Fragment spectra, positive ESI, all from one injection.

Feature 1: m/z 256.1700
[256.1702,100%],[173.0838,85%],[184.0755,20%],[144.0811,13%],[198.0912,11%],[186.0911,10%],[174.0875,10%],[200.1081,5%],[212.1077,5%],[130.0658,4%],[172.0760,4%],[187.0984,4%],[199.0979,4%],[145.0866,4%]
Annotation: Level 2: 2-(2-Heptenyl)-3-methyl-4-quinolinol | C17H21NO | [M+H]+ | CCCCC=CCc1[nH]c2ccccc2c(=O)c1C. Compound class: Quinolines and derivatives. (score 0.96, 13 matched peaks). RT = 729 s.
Assigned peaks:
256.1702 = C17H22NO+ precursor
212.1077 = C14H14NO+ loss of C3H8
200.1081 = C13H14NO+ from *C=CCc1[nH]c2ccccc2c(=O)c1C
198.0912 = C13H12NO+ from *C=CCc1[nH]c2ccccc2c(=O)c1C
186.0911 = C12H12NO+ loss of C5H10
184.0755 = C12H10NO+ loss of C5H12
173.0838 = C11H11NO+•
172.0760 = C11H10NO+ from *Cc1[nH]c2ccccc2c(=O)c1C
144.0811 = C10H10N+
130.0658 = C9H8N+

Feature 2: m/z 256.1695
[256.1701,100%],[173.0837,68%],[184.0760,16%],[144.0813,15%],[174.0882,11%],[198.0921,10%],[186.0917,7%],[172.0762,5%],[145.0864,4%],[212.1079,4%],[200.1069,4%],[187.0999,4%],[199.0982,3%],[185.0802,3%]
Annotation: The ion is C17H22NO+. Likely class: Quinolines and derivatives. Estimated probability 1.00. RT = 671 s.
Assigned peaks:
256.1701 = C17H22NO+ precursor
212.1079 = C14H14NO+ loss of C3H8
200.1069 = C13H14NO+ loss of C4H8
198.0921 = C13H12NO+ loss of C4H10
186.0917 = C12H12NO+ loss of C5H10
184.0760 = C12H10NO+ loss of C5H12
173.0837 = C11H11NO+•
172.0762 = C11H10NO+ loss of C6H12
144.0813 = C10H10N+

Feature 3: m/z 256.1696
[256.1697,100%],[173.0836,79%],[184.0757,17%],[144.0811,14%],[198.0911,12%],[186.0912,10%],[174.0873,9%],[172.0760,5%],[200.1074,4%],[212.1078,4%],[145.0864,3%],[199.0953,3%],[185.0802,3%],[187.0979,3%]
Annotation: The ion is C17H22NO+. Likely class: Quinolines and derivatives. Estimated probability 1.00. RT = 643 s.
Assigned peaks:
256.1697 = C17H22NO+ precursor
212.1078 = C14H14NO+ loss of C3H8
200.1074 = C13H14NO+ loss of C4H8
198.0911 = C13H12NO+ loss of C4H10
186.0912 = C12H12NO+ loss of C5H10
184.0757 = C12H10NO+ loss of C5H12
173.0836 = C11H11NO+•
172.0760 = C11H10NO+ loss of C6H12
144.0811 = C10H10N+

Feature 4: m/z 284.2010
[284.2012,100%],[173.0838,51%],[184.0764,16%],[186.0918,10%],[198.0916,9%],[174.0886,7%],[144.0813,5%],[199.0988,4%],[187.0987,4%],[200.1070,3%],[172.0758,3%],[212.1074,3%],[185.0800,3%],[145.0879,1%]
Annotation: Formula only (level 4): C19H25NO, [M+H]+. RT = 654 s.
Assigned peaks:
284.2012 = C19H26NO+ precursor
212.1074 = C14H14NO+ loss of C5H12
200.1070 = C13H14NO+ loss of C6H12
198.0916 = C13H12NO+ loss of C6H14
186.0918 = C12H12NO+ loss of C7H14
184.0764 = C12H10NO+
173.0838 = C11H11NO+•
172.0758 = C11H10NO+
144.0813 = C10H10N+

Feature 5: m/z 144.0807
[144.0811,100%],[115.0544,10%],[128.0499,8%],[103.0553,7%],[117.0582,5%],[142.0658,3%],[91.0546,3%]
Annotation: The ion is C10H10N+. Estimated probability 1.00. RT = 662 s.
Assigned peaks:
144.0811 = C10H10N+ precursor
128.0499 = C9H6N+ loss of CH4
117.0582 = C8H7N+•
115.0544 = C9H7+ loss of CH3N
91.0546 = C7H7+ loss of C3H3N

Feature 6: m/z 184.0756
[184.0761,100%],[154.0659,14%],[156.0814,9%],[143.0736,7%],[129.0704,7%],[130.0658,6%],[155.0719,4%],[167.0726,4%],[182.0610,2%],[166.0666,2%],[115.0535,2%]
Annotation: The ion is C12H10NO+. Estimated probability 1.00. RT = 664 s.
Assigned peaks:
184.0761 = C12H10NO+ precursor
167.0726 = C12H9N+•
156.0814 = C11H10N+ loss of CO
154.0659 = C11H8N+ loss of CH2O
143.0736 = C10H9N+•
130.0658 = C9H8N+ loss of C3H2O
129.0704 = C10H9+ loss of C2HNO
115.0535 = C9H7+ loss of C3H3NO

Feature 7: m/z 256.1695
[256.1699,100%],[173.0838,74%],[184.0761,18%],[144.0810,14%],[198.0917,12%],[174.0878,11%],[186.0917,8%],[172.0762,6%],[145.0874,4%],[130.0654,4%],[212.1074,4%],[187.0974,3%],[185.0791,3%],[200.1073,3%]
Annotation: The ion is C17H22NO+. Likely class: Quinolines and derivatives. Estimated probability 1.00. RT = 672 s.
Assigned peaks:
256.1699 = C17H22NO+ precursor
212.1074 = C14H14NO+ loss of C3H8
198.0917 = C13H12NO+ loss of C4H10
186.0917 = C12H12NO+ loss of C5H10
184.0761 = C12H10NO+ loss of C5H12
173.0838 = C11H11NO+•
172.0762 = C11H10NO+ loss of C6H12
144.0810 = C10H10N+
130.0654 = C9H8N+

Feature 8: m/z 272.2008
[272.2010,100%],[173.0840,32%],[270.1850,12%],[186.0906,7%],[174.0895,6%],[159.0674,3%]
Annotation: Ion C18H26NO+, likely [M+H]+ of C18H25NO; structure open. Likely class: Quinolines and derivatives. Estimated probability 1.00. RT = 648 s.
Assigned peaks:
272.2010 = C18H26NO+ precursor
186.0906 = C12H12NO+ loss of C6H14
173.0840 = C11H11NO+•
Structure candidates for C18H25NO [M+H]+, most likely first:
3-methyl-2-octyl-1H-quinolin-4-one, CCCCCCCCc1[nH]c2ccccc2c(=O)c1C (27%)
1-methyl-2-octylquinolin-4-one, CCCCCCCCc1cc(=O)c2ccccc2n1C (9%)
2-Nonylquinolin-4(1h)-One, CCCCCCCCCc1cc(=O)c2ccccc2[nH]1 (3%)
none of these (61%)

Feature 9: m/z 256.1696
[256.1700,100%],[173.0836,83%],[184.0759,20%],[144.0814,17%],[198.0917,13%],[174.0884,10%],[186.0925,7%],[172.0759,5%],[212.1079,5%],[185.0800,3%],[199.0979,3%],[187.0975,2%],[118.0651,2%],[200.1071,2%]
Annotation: The ion is C17H22NO+. Likely class: Quinolines and derivatives. Estimated probability 1.00. RT = 717 s.
Assigned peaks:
256.1700 = C17H22NO+ precursor
212.1079 = C14H14NO+ loss of C3H8
198.0917 = C13H12NO+ loss of C4H10
186.0925 = C12H12NO+ loss of C5H10
184.0759 = C12H10NO+ loss of C5H12
173.0836 = C11H11NO+•
172.0759 = C11H10NO+ loss of C6H12
144.0814 = C10H10N+

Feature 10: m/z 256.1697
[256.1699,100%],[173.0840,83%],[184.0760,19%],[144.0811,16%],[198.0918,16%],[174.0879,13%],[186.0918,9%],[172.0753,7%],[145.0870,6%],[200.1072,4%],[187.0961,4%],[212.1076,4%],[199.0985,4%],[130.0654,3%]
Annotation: The ion is C17H22NO+. Likely class: Quinolines and derivatives. Estimated probability 1.00. RT = 701 s.
Assigned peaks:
256.1699 = C17H22NO+ precursor
212.1076 = C14H14NO+ loss of C3H8
200.1072 = C13H14NO+ loss of C4H8
198.0918 = C13H12NO+ loss of C4H10
186.0918 = C12H12NO+ loss of C5H10
184.0760 = C12H10NO+ loss of C5H12
173.0840 = C11H11NO+•
172.0753 = C11H10NO+ loss of C6H12
144.0811 = C10H10N+

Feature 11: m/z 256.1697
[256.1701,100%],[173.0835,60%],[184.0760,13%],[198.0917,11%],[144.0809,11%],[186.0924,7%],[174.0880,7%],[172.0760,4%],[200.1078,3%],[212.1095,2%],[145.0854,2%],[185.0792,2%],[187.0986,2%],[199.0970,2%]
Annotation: The ion is C17H22NO+. Likely class: Quinolines and derivatives. Estimated probability 1.00. RT = 686 s.
Assigned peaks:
256.1701 = C17H22NO+ precursor
200.1078 = C13H14NO+ loss of C4H8
198.0917 = C13H12NO+ loss of C4H10
186.0924 = C12H12NO+ loss of C5H10
184.0760 = C12H10NO+ loss of C5H12
173.0835 = C11H11NO+•
172.0760 = C11H10NO+ loss of C6H12
144.0809 = C10H10N+

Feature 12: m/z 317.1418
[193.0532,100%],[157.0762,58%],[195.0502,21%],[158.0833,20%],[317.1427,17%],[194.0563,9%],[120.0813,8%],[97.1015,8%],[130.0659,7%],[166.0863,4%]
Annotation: Ion C18H22ClN2O+, likely [M+H]+ of C18H21ClN2O; structure open. Likely class: Quinolines and derivatives. Estimated probability 0.97. RT = 685 s.
Assigned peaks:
317.1427 = C18H22ClN2O+ precursor
193.0532 = C10H10ClN2+
158.0833 = C10H10N2+•
157.0762 = C10H9N2+
130.0659 = C9H8N+
120.0813 = C8H10N+
97.1015 = C7H13+
Structure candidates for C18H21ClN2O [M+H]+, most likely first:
Cc1cc(Cl)c(NC(=O)CC2CCCCC2)c2cccnc12 (in silico) (14%)
none of these (86%)

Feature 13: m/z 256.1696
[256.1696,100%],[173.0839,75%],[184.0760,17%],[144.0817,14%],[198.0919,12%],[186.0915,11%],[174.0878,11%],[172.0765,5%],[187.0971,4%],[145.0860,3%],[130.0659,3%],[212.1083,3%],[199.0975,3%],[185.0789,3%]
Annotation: The ion is C17H22NO+. Likely class: Quinolines and derivatives. Estimated probability 1.00. RT = 669 s.
Assigned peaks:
256.1696 = C17H22NO+ precursor
198.0919 = C13H12NO+ loss of C4H10
186.0915 = C12H12NO+ loss of C5H10
184.0760 = C12H10NO+ loss of C5H12
173.0839 = C11H11NO+•
172.0765 = C11H10NO+ loss of C6H12
144.0817 = C10H10N+

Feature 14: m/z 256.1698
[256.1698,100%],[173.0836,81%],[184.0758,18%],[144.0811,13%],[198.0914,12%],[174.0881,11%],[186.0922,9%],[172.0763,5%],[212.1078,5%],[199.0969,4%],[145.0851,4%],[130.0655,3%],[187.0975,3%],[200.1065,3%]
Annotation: The ion is C17H22NO+. Likely class: Quinolines and derivatives. Estimated probability 1.00. RT = 685 s.
Assigned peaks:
256.1698 = C17H22NO+ precursor
212.1078 = C14H14NO+ loss of C3H8
198.0914 = C13H12NO+ loss of C4H10
186.0922 = C12H12NO+ loss of C5H10
184.0758 = C12H10NO+ loss of C5H12
173.0836 = C11H11NO+•
172.0763 = C11H10NO+ loss of C6H12
144.0811 = C10H10N+
130.0655 = C9H8N+

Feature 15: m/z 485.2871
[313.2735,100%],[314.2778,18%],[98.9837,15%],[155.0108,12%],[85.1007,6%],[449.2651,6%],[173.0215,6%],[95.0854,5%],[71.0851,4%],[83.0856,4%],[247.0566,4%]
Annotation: Level 3: C22H45O9P | [M+H]+ | LPG 16:0 or isomer. (lysophosphatidylglycerol). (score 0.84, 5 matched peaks). RT = 696 s.
Assigned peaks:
449.2651 = C22H42O7P+ loss of 2 H2O
313.2735 = C19H37O3+
247.0566 = C6H16O8P+
173.0215 = C3H10O6P+
155.0108 = C3H8O5P+

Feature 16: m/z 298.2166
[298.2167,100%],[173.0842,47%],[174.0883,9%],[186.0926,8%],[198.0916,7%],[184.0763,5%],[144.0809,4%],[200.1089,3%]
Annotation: Ion C20H28NO+, likely [M+H]+ of C20H27NO; structure open. Likely class: Quinolines and derivatives. Estimated probability 0.96. RT = 708 s.
Assigned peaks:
298.2167 = C20H28NO+ precursor
198.0916 = C13H12NO+
184.0763 = C12H10NO+
173.0842 = C11H11NO+•
144.0809 = C10H10N+
Structure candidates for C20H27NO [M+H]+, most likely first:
2-dec-2-enyl-3-methyl-1H-quinolin-4-one, CCCCCCCC=CCc1[nH]c2ccccc2c(=O)c1C (in silico) (8%)
3-ethyl-2-non-2-enyl-1H-quinolin-4-one, CCCCCCC=CCc1[nH]c2ccccc2c(=O)c1CC (7%)
1,3-dimethyl-2-[(E)-non-2-enyl]quinolin-4-one, CCCCCCC=CCc1c(C)c(=O)c2ccccc2n1C (4%)
none of these (81%)

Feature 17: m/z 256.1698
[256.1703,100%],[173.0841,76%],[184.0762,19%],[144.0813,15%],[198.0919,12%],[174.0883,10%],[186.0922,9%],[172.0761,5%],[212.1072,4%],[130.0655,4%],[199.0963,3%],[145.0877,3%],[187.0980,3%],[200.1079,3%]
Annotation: The ion is C17H22NO+. Likely class: Quinolines and derivatives. Estimated probability 1.00. RT = 703 s.
Assigned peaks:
256.1703 = C17H22NO+ precursor
212.1072 = C14H14NO+ loss of C3H8
198.0919 = C13H12NO+ loss of C4H10
186.0922 = C12H12NO+ loss of C5H10
184.0762 = C12H10NO+ loss of C5H12
173.0841 = C11H11NO+•
172.0761 = C11H10NO+ loss of C6H12
144.0813 = C10H10N+
130.0655 = C9H8N+

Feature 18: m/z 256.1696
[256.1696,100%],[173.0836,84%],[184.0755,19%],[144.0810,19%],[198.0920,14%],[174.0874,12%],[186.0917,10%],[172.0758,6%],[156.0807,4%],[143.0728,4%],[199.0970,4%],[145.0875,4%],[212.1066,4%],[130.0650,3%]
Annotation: The ion is C17H22NO+. Likely class: Quinolines and derivatives. Estimated probability 1.00. RT = 641 s.
Assigned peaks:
256.1696 = C17H22NO+ precursor
212.1066 = C14H14NO+ loss of C3H8
198.0920 = C13H12NO+ loss of C4H10
186.0917 = C12H12NO+ loss of C5H10
184.0755 = C12H10NO+ loss of C5H12
173.0836 = C11H11NO+•
172.0758 = C11H10NO+ loss of C6H12
156.0807 = C11H10N+
144.0810 = C10H10N+
130.0650 = C9H8N+

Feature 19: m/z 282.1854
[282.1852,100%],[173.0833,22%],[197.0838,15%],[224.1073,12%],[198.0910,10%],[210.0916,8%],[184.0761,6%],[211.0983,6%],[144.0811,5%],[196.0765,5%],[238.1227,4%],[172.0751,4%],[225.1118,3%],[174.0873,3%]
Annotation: Ion C19H24NO+, likely [M+H]+ of C19H23NO; structure open. Likely class: Quinolines and derivatives. Estimated probability 0.94. RT = 630 s.
Assigned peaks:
282.1852 = C19H24NO+ precursor
238.1227 = C16H16NO+ loss of C3H8
224.1073 = C15H14NO+ loss of C4H10
211.0983 = C14H13NO+•
210.0916 = C14H12NO+ loss of C5H12
198.0910 = C13H12NO+ loss of C6H12
197.0838 = C13H11NO+•
196.0765 = C13H10NO+ loss of C6H14
184.0761 = C12H10NO+ loss of C7H14
173.0833 = C11H11NO+•
172.0751 = C11H10NO+
144.0811 = C10H10N+
Structure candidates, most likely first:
CCCCC=CC=CCc1[nH]c2ccccc2c(=O)c1C as [M+H]+ (in silico) (16%)
1-hydroxy-3-methyl-2-[(E)-non-2-enyl]quinolin-4-one, CCCCCCC=CCc1c(C)c(=O)c2ccccc2n1O as [M+H-H2O]+ (4%)
none of these (80%)

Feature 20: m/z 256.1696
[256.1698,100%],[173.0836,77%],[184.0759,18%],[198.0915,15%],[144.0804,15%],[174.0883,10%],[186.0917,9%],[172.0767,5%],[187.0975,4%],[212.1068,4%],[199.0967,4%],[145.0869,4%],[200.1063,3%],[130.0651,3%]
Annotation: The ion is C17H22NO+. Likely class: Quinolines and derivatives. Estimated probability 1.00. RT = 655 s.
Assigned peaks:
256.1698 = C17H22NO+ precursor
212.1068 = C14H14NO+ loss of C3H8
200.1063 = C13H14NO+ loss of C4H8
198.0915 = C13H12NO+ loss of C4H10
186.0917 = C12H12NO+ loss of C5H10
184.0759 = C12H10NO+ loss of C5H12
173.0836 = C11H11NO+•
172.0767 = C11H10NO+ loss of C6H12
144.0804 = C10H10N+

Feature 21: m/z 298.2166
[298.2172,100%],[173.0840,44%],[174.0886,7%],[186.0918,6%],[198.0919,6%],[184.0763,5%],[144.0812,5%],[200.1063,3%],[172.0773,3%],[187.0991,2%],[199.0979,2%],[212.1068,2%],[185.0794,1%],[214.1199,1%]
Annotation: Ion C20H28NO+, likely [M+H]+ of C20H27NO; structure open. Likely class: Quinolines and derivatives. Estimated probability 0.97. RT = 710 s.
Assigned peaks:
298.2172 = C20H28NO+ precursor
200.1063 = C13H14NO+ loss of C7H14
198.0919 = C13H12NO+
186.0918 = C12H12NO+
184.0763 = C12H10NO+
173.0840 = C11H11NO+•
144.0812 = C10H10N+
Structure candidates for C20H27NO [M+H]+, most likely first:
2-dec-2-enyl-3-methyl-1H-quinolin-4-one, CCCCCCCC=CCc1[nH]c2ccccc2c(=O)c1C (in silico) (8%)
3-ethyl-2-non-2-enyl-1H-quinolin-4-one, CCCCCCC=CCc1[nH]c2ccccc2c(=O)c1CC (7%)
1,3-dimethyl-2-[(E)-non-2-enyl]quinolin-4-one, CCCCCCC=CCc1c(C)c(=O)c2ccccc2n1C (4%)
none of these (81%)

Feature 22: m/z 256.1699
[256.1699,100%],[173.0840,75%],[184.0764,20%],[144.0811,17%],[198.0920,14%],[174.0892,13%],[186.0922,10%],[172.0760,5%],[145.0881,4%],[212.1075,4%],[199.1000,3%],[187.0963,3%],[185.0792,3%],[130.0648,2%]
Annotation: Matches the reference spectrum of 2-(2-Heptenyl)-3-methyl-4-quinolinol. Formula C17H21NO, ion [M+H]+, structure CCCCC=CCc1[nH]c2ccccc2c(=O)c1C. (Quinolines and derivatives). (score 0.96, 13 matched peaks). RT = 715 s.
Assigned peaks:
256.1699 = C17H22NO+ precursor
212.1075 = C14H14NO+ loss of C3H8
198.0920 = C13H12NO+ from *C=CCc1[nH]c2ccccc2c(=O)c1C
186.0922 = C12H12NO+ loss of C5H10
184.0764 = C12H10NO+ loss of C5H12
173.0840 = C11H11NO+•
172.0760 = C11H10NO+ from *Cc1[nH]c2ccccc2c(=O)c1C
144.0811 = C10H10N+
130.0648 = C9H8N+

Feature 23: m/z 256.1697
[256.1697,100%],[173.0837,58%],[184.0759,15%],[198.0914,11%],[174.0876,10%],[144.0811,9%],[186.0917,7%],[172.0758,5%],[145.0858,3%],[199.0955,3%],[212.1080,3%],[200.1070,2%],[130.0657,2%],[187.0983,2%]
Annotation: The ion is C17H22NO+. Likely class: Quinolines and derivatives. Estimated probability 1.00. RT = 658 s.
Assigned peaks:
256.1697 = C17H22NO+ precursor
212.1080 = C14H14NO+ loss of C3H8
200.1070 = C13H14NO+ loss of C4H8
198.0914 = C13H12NO+ loss of C4H10
186.0917 = C12H12NO+ loss of C5H10
184.0759 = C12H10NO+ loss of C5H12
173.0837 = C11H11NO+•
172.0758 = C11H10NO+ loss of C6H12
144.0811 = C10H10N+

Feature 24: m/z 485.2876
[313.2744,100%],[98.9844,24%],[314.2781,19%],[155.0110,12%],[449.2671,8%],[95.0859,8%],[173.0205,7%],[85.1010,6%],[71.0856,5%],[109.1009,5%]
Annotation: Tentative: LPG 16:0 (C22H45O9P, [M+H]+). Class: lysophosphatidylglycerol. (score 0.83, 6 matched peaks). RT = 699 s.
Assigned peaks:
449.2671 = C22H42O7P+ loss of 2 H2O
313.2744 = C19H37O3+
173.0205 = C3H10O6P+
155.0110 = C3H8O5P+
109.1009 = C8H13+

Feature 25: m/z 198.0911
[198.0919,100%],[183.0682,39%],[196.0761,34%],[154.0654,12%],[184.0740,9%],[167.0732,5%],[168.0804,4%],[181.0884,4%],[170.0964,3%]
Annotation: The ion is C13H12NO+. May be an in-source fragment. Estimated probability 1.00. RT = 662 s.
Assigned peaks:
198.0919 = C13H12NO+ precursor
183.0682 = C12H9NO+•
181.0884 = C13H11N+•
170.0964 = C12H12N+ loss of CO
168.0804 = C12H10N+ loss of CH2O
167.0732 = C12H9N+•
154.0654 = C11H8N+ loss of C2H4O

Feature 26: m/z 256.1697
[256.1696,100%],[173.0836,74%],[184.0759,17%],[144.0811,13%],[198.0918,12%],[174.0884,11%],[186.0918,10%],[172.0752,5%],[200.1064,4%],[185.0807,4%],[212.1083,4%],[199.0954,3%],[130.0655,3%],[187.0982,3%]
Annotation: The ion is C17H22NO+. Likely class: Quinolines and derivatives. Estimated probability 1.00. RT = 700 s.
Assigned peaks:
256.1696 = C17H22NO+ precursor
212.1083 = C14H14NO+ loss of C3H8
200.1064 = C13H14NO+ loss of C4H8
198.0918 = C13H12NO+ loss of C4H10
186.0918 = C12H12NO+ loss of C5H10
184.0759 = C12H10NO+ loss of C5H12
173.0836 = C11H11NO+•
172.0752 = C11H10NO+ loss of C6H12
144.0811 = C10H10N+

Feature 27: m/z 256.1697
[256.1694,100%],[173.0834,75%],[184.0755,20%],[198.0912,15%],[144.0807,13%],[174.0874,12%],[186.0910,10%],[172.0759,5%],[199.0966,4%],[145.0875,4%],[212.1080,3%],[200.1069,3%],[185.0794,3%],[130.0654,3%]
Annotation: The ion is C17H22NO+. Likely class: Quinolines and derivatives. Estimated probability 1.00. RT = 657 s.
Assigned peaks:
256.1694 = C17H22NO+ precursor
212.1080 = C14H14NO+ loss of C3H8
200.1069 = C13H14NO+ loss of C4H8
198.0912 = C13H12NO+ loss of C4H10
186.0910 = C12H12NO+ loss of C5H10
184.0755 = C12H10NO+ loss of C5H12
173.0834 = C11H11NO+•
172.0759 = C11H10NO+ loss of C6H12
144.0807 = C10H10N+

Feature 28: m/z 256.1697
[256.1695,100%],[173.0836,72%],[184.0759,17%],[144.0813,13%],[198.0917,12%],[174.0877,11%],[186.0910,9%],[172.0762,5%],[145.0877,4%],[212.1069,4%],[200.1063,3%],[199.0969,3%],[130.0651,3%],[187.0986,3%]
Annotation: The ion is C17H22NO+. Likely class: Quinolines and derivatives. Estimated probability 1.00. RT = 644 s.
Assigned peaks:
256.1695 = C17H22NO+ precursor
212.1069 = C14H14NO+ loss of C3H8
200.1063 = C13H14NO+ loss of C4H8
198.0917 = C13H12NO+ loss of C4H10
186.0910 = C12H12NO+ loss of C5H10
184.0759 = C12H10NO+ loss of C5H12
173.0836 = C11H11NO+•
172.0762 = C11H10NO+ loss of C6H12
144.0813 = C10H10N+
130.0651 = C9H8N+

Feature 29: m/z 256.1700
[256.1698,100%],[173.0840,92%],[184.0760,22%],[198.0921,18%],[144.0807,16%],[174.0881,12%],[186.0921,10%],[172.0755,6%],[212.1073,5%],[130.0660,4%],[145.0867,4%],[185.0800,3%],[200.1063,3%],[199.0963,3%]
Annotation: The ion is C17H22NO+. Likely class: Quinolines and derivatives. Estimated probability 1.00. RT = 718 s.
Assigned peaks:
256.1698 = C17H22NO+ precursor
212.1073 = C14H14NO+ loss of C3H8
198.0921 = C13H12NO+ loss of C4H10
186.0921 = C12H12NO+ loss of C5H10
184.0760 = C12H10NO+ loss of C5H12
173.0840 = C11H11NO+•
172.0755 = C11H10NO+ loss of C6H12
144.0807 = C10H10N+
130.0660 = C9H8N+

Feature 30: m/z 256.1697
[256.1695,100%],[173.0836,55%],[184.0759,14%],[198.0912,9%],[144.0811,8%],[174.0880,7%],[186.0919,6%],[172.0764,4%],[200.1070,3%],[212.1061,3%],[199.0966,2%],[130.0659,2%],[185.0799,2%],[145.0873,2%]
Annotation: The ion is C17H22NO+. Likely class: Quinolines and derivatives. Estimated probability 1.00. RT = 687 s.
Assigned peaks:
256.1695 = C17H22NO+ precursor
212.1061 = C14H14NO+ loss of C3H8
200.1070 = C13H14NO+ loss of C4H8
198.0912 = C13H12NO+ loss of C4H10
186.0919 = C12H12NO+ loss of C5H10
184.0759 = C12H10NO+ loss of C5H12
173.0836 = C11H11NO+•
172.0764 = C11H10NO+ loss of C6H12
144.0811 = C10H10N+

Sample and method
Organism: Burkholderia
Mass spectrometer: impact
Preparation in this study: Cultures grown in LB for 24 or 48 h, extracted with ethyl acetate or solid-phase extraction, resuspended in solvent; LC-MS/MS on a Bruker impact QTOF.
Time: 24 h
Treatment: untreated control
Medium: LB
Extract: ethyl acetate
Strain: Burkholderia ambifaria H14274
Study: Burkholderia trimethoprim LB
Repository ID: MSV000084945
